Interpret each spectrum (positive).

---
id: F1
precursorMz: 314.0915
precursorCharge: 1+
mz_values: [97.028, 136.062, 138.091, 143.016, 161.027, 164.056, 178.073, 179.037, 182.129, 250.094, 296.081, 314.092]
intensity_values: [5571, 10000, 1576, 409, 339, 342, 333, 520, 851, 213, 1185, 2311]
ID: C11H15N5O4S, [M+H]+: 5'-Deoxy-5'-(methylsulfinyl)adenosine or an isomer (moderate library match). CS(=O)CC1OC(n2cnc3c(N)ncnc32)C(O)C1O. (Nucleosides, nucleotides, and analogues > 5'-deoxyribonucleosides). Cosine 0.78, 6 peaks. Eluted at 387 s.
Assigned peaks: m/z 314.092 C11H16N5O4S+ (precursor) | m/z 178.073 C7H8N5O+ | m/z 164.056 C6H6N5O+ | m/z 143.016 C6H7O2S+ | m/z 136.062 C5H6N5+ | m/z 97.028 C5H5O2+

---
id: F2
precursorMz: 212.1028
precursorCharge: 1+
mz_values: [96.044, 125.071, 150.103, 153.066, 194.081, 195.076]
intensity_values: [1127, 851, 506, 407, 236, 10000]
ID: C9H14N3O3+; most likely C9H13N3O3 as [M+H]+. No structure assigned. Eluted at 388 s.
Assigned peaks: m/z 195.076 C9H11N2O3+ | m/z 153.066 C7H9N2O2+ | m/z 150.103 C8H12N3+ | m/z 125.071 C6H9N2O+ | m/z 96.044 C5H6NO+

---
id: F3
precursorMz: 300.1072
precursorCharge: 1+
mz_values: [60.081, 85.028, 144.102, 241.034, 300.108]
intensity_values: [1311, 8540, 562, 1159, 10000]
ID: Composition C13H18NO7+; not identified further. Likely class: Furans. Eluted at 389 s.
Assigned peaks: m/z 300.108 C13H18NO7+ (precursor) | m/z 241.034 C10H9O7+ | m/z 144.102 C7H14NO2+ | m/z 85.028 C4H5O2+ | m/z 60.081 C3H10N+

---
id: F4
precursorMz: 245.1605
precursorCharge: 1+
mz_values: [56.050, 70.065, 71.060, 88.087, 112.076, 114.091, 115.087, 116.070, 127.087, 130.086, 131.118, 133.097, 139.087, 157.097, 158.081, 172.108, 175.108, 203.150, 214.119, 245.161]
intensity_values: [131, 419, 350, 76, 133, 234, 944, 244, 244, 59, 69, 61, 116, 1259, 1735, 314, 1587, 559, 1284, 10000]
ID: C10H21N4O3+; most likely C10H20N4O3 as [M+H]+. No structure assigned. Likely class: Carboxylic acids and derivatives. Eluted at 389 s.
Possible structures for C10H20N4O3 [M+H]+ (probability): 0.23 CN=C(NC)NCCCC(NC(C)=O)C(=O)O (in silico) | 0.77 other
Assigned peaks: m/z 245.161 C10H21N4O3+ (precursor) | m/z 214.119 C9H16N3O3+ | m/z 203.150 C8H19N4O2+ | m/z 175.108 C7H15N2O3+ | m/z 172.108 C7H14N3O2+ | m/z 158.081 C7H12NO3+ | m/z 157.097 C7H13N2O2+ | m/z 139.087 C7H11N2O+ | m/z 127.087 C6H11N2O+ | m/z 116.070 C5H10NO2+ | m/z 115.087 C5H11N2O+ | m/z 114.091 C6H12NO+ | m/z 112.076 C6H10NO+ | m/z 88.087 C3H10N3+ | m/z 71.060 C3H7N2+ | m/z 70.065 C4H8N+ | m/z 56.050 C3H6N+

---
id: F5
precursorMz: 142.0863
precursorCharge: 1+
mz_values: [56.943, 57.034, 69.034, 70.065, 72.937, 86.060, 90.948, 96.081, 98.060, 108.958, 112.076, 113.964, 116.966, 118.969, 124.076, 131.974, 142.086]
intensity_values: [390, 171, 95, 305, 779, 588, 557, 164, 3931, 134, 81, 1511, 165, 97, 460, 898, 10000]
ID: Composition C7H12NO2+; not identified further. Eluted at 390 s.
Assigned peaks: m/z 142.086 C7H12NO2+ (precursor) | m/z 124.076 C7H10NO+ | m/z 98.060 C5H8NO+ | m/z 96.081 C6H10N+ | m/z 86.060 C4H8NO+ | m/z 70.065 C4H8N+ | m/z 57.034 C3H5O+

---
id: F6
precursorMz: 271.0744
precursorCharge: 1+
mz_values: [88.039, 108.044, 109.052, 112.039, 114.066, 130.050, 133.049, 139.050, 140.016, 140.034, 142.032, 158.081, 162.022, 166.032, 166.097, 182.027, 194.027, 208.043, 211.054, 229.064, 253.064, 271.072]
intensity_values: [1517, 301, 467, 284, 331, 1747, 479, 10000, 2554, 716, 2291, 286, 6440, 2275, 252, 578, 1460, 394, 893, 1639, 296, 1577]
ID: C11H15N2O4S+; most likely C11H14N2O4S as [M+H]+. No structure assigned. Likely class: Carboxylic acids and derivatives. Eluted at 390 s.
Possible structures for C11H14N2O4S [M+H]+ (probability): 0.10 3-(Cystein-S-yl)paracetamol, CC(=O)Nc1ccc(O)c(SCC(N)C(=O)O)c1 | 0.07 CC(=O)NC(CSc1cc(N)ccc1O)C(=O)O (in silico) | 0.04 CC(=O)NC(CSc1cc(O)ccc1N)C(=O)O (in silico) | 0.79 other
Assigned peaks: m/z 271.072 C11H15N2O4S+ (precursor) | m/z 229.064 C9H13N2O3S+ | m/z 211.054 C9H11N2O2S+ | m/z 194.027 C9H8NO2S+ | m/z 182.027 C8H8NO2S+ | m/z 166.032 C8H8NOS+ | m/z 162.022 C5H8NO3S+ | m/z 142.032 C6H8NOS+ | m/z 140.034 C6H6NO3+ | m/z 140.016 C6H6NOS+ | m/z 139.050 C6H7N2O2+ | m/z 133.049 C5H9O4+ | m/z 130.050 C5H8NO3+ | m/z 88.039 C3H6NO2+

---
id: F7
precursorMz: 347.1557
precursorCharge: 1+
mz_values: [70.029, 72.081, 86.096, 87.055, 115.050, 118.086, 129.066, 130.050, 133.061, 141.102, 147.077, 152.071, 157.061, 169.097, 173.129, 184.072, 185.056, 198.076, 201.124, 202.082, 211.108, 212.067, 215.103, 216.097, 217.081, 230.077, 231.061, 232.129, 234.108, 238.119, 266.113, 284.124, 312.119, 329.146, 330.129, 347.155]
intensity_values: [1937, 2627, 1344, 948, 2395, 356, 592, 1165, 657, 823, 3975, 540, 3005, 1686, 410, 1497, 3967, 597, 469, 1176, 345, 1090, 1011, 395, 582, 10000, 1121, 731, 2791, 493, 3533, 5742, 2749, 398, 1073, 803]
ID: C13H23N4O7+; most likely C13H22N4O7 as [M+H]+. No structure assigned. Eluted at 391 s.
Assigned peaks: m/z 347.155 C13H23N4O7+ (precursor) | m/z 330.129 C13H20N3O7+ | m/z 312.119 C13H18N3O6+ | m/z 284.124 C12H18N3O5+ | m/z 266.113 C12H16N3O4+ | m/z 238.119 C11H16N3O3+ | m/z 234.108 C8H16N3O5+ | m/z 232.129 C9H18N3O4+ | m/z 231.061 C8H11N2O6+ | m/z 230.077 C8H12N3O5+ | m/z 217.081 C8H13N2O5+ | m/z 215.103 C9H15N2O4+ | m/z 212.067 C8H10N3O4+ | m/z 202.082 C7H12N3O4+ | m/z 201.124 C9H17N2O3+ | m/z 198.076 C9H12NO4+ | m/z 185.056 C7H9N2O4+ | m/z 184.072 C7H10N3O3+ | m/z 173.129 C8H17N2O2+ | m/z 169.097 C8H13N2O2+ | m/z 157.061 C6H9N2O3+ | m/z 152.071 C8H10NO2+ | m/z 147.077 C5H11N2O3+ | m/z 141.102 C7H13N2O+ | m/z 133.061 C4H9N2O3+ | m/z 130.050 C5H8NO3+ | m/z 129.066 C5H9N2O2+ | m/z 115.050 C4H7N2O2+ | m/z 87.055 C3H7N2O+ | m/z 86.096 C5H12N+ | m/z 72.081 C4H10N+ | m/z 70.029 C3H4NO+

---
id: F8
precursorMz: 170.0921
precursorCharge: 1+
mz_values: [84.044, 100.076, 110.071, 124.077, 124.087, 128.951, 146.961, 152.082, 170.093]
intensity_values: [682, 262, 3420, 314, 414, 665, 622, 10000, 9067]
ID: C7H12N3O2+; most likely C7H11N3O2 as [M+H]+. No structure assigned. Eluted at 391 s.
Assigned peaks: m/z 170.093 C7H12N3O2+ (precursor) | m/z 152.082 C7H10N3O+ | m/z 124.087 C6H10N3+ | m/z 110.071 C5H8N3+ | m/z 84.044 C4H6NO+

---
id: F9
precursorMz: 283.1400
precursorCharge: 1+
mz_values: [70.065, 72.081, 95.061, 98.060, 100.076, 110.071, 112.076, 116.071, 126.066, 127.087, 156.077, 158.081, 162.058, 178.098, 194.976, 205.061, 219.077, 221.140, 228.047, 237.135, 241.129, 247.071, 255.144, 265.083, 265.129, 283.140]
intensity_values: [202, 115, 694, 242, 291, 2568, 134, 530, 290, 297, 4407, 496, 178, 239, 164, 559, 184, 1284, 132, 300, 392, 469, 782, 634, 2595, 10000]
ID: C12H19N4O4+; most likely C12H18N4O4 as [M+H]+. No structure assigned. Likely class: Carboxylic acids and derivatives. Eluted at 392 s.
Assigned peaks: m/z 283.140 C12H19N4O4+ (precursor) | m/z 265.129 C12H17N4O3+ | m/z 255.144 C11H19N4O3+ | m/z 241.129 C10H17N4O3+ | m/z 237.135 C11H17N4O2+ | m/z 221.140 C11H17N4O+ | m/z 219.077 C11H11N2O3+ | m/z 205.061 C10H9N2O3+ | m/z 178.098 C9H12N3O+ | m/z 156.077 C6H10N3O2+ | m/z 127.087 C6H11N2O+ | m/z 126.066 C5H8N3O+ | m/z 116.071 C5H10NO2+ | m/z 110.071 C5H8N3+ | m/z 100.076 C5H10NO+ | m/z 98.060 C5H8NO+ | m/z 95.061 C5H7N2+ | m/z 70.065 C4H8N+

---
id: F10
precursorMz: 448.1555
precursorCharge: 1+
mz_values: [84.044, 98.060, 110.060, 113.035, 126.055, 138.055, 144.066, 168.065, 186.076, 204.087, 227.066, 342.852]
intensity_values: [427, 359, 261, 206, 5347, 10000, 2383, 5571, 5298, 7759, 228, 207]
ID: C17H26N3O11+; most likely C17H25N3O11 as [M+H]+. No structure assigned. Eluted at 393 s.
Possible structures for C17H25N3O11 [M+H]+ (probability): 0.06 CC(=O)NC1C(OCC2OC(n3ccc(=O)[nH]c3=O)C(O)C2O)OC(CO)C(O)C1O (in silico) | 0.05 CC(=O)NC1C(OC2C(CO)OC(n3ccc(=O)[nH]c3=O)C2O)OC(CO)C(O)C1O (in silico) | 0.89 other
Assigned peaks: m/z 204.087 C8H14NO5+ | m/z 186.076 C8H12NO4+ | m/z 168.065 C8H10NO3+ | m/z 144.066 C6H10NO3+ | m/z 138.055 C7H8NO2+ | m/z 126.055 C6H8NO2+ | m/z 84.044 C4H6NO+

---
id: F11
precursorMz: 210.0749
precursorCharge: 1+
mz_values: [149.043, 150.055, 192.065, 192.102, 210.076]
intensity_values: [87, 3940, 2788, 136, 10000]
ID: C10H12NO4+; most likely C10H11NO4 as [M+H]+. No structure assigned. Eluted at 394 s.
Assigned peaks: m/z 210.076 C10H12NO4+ (precursor) | m/z 192.065 C10H10NO3+ | m/z 150.055 C8H8NO2+

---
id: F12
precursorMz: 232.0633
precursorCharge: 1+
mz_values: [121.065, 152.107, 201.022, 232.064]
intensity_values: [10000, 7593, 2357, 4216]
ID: C9H13NO4S, seen as [M+H]+; assigned to N-Methyltyramine sulfate, CNCCc1ccc(OS(=O)(=O)O)cc1. Eluted at 394 s.
Possible structures for C9H13NO4S [M+H]+ (probability): 0.93 N-Methyltyramine sulfate, CNCCc1ccc(OS(=O)(=O)O)cc1 | 0.07 other
Assigned peaks: m/z 232.064 C9H14NO4S+ (precursor) | m/z 201.022 C8H9O4S+ | m/z 152.107 C9H14NO+ from *Oc1ccc(CCNC)cc1 | m/z 121.065 C8H9O+

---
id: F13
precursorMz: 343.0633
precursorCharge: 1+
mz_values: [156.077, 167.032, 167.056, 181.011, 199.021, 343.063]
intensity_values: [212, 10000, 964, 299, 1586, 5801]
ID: C12H16NaO10+; most likely C12H16O10 as [M+Na]+. No structure assigned. Eluted at 395 s.
Assigned peaks: m/z 343.063 C12H16NaO10+ (precursor) | m/z 199.021 C6H8NaO6+ | m/z 167.056 C5H11O6+ | m/z 167.032 C6H8NaO4+

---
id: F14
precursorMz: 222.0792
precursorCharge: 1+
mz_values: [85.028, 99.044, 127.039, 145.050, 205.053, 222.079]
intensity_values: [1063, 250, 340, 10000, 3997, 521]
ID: Composition C8H16NO4S+; not identified further. Eluted at 396 s.
Assigned peaks: m/z 222.079 C8H16NO4S+ (precursor) | m/z 205.053 C8H13O4S+ | m/z 145.050 C6H9O4+ | m/z 85.028 C4H5O2+

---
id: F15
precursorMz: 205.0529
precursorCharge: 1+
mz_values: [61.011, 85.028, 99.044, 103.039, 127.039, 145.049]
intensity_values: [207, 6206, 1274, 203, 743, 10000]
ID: Composition C8H13O4S+; not identified further. This ion alone may not settle the call. Eluted at 396 s.
Assigned peaks: m/z 145.049 C6H9O4+ | m/z 127.039 C6H7O3+ | m/z 99.044 C5H7O2+ | m/z 85.028 C4H5O2+

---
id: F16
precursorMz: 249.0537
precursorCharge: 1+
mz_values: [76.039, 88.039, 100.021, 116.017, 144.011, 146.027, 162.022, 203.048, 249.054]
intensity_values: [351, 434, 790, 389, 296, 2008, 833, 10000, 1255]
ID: C8H13N2O5S+; most likely C8H12N2O5S as [M+H]+. No structure assigned. Eluted at 396 s.
Possible structures for C8H12N2O5S [M+H]+ (probability): 0.17 CC1(C(=O)O)NC(C(=O)NCC(=O)O)CS1 (in silico) | 0.03 O=C(O)CNC(=O)C1CSCC(C(=O)O)N1 (in silico) | 0.80 other
Assigned peaks: m/z 249.054 C8H13N2O5S+ (precursor) | m/z 203.048 C7H11N2O3S+ | m/z 162.022 C5H8NO3S+ | m/z 146.027 C5H8NO2S+ | m/z 100.021 C4H6NS+ | m/z 88.039 C3H6NO2+

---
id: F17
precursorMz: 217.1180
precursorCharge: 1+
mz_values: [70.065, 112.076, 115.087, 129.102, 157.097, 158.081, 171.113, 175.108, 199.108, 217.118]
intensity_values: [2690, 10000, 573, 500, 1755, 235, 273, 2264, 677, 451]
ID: 2,5-Bis(acetylamino)pentanoic acid, C9H16N2O4, [M+H]+, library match (level 2). SMILES CC(=O)NCCCC(NC(C)=O)C(=O)O. Belongs to Organic acids and derivatives > Carboxylic acids and derivatives. Eluted at 397 s.
Assigned peaks: m/z 217.118 C9H17N2O4+ (precursor) | m/z 199.108 C9H15N2O3+ | m/z 175.108 C7H15N2O3+ | m/z 171.113 C8H15N2O2+ | m/z 158.081 C7H12NO3+ | m/z 157.097 C7H13N2O2+ | m/z 129.102 C6H13N2O+ | m/z 115.087 C5H11N2O+ | m/z 112.076 C6H10NO+ | m/z 70.065 C4H8N+

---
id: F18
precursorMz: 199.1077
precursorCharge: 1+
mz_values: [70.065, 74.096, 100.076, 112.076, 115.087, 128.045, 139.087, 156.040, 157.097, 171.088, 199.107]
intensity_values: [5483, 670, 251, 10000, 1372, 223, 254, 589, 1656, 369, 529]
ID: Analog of 2,5-Bis(acetylamino)pentanoic acid (CC(=O)NCCCC(NC(C)=O)C(=O)O); mass difference -18.0106, -H2O. That gives C9H15N2O3+. The link is tentative. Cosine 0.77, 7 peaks. Eluted at 397 s.
Assigned peaks: m/z 199.107 C9H15N2O3+ (precursor) | m/z 157.097 C7H13N2O2+ | m/z 139.087 C7H11N2O+ | m/z 115.087 C5H11N2O+ | m/z 112.076 C6H10NO+ | m/z 70.065 C4H8N+

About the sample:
Organism: Homo sapiens
This injection: method: LC-MS/MS positive, data-dependent MS2 setting IE0; material: urine; treatment: nonsmokers
Study: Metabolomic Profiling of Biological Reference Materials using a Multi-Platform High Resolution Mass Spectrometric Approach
Keywords: Metabolomics, Biofluid
